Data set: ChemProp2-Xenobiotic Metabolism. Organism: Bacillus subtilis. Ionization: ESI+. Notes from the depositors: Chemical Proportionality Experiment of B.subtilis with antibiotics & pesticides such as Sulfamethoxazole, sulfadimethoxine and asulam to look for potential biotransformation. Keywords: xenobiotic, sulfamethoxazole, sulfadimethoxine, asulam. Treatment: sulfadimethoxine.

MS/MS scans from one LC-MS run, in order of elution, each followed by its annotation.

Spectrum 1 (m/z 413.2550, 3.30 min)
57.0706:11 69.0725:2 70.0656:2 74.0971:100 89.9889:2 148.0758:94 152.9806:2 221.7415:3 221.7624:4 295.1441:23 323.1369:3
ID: No confident match or formula.

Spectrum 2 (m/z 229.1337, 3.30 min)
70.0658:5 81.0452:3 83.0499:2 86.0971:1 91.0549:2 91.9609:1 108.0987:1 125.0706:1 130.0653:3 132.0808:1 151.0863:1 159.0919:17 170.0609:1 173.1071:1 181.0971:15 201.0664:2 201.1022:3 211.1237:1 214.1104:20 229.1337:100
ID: Main product ions: 201.1022 C12H13N2O+, 159.0919 C10H11N2+, 81.0452 C4H5N2+, 70.0658 C4H8N+. The ion is C14H17N2O+. Confidence 0.99.

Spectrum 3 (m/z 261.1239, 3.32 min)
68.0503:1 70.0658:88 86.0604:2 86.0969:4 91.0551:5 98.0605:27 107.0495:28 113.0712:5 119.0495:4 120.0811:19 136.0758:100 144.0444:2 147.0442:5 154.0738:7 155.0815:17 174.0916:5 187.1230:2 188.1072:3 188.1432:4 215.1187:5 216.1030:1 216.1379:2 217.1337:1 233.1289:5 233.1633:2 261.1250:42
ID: Diagnostic: 136.0758 tyrosine immonium, 70.0658 pyrrolinium (proline/pyrrolidine immonium). Level 2: cyclo(tyrosyl-prolyl) | C14H16N2O3 | [M+H]+ | N1=C(O)C2CCCN2C(=O)C1Cc1ccc(O)cc1
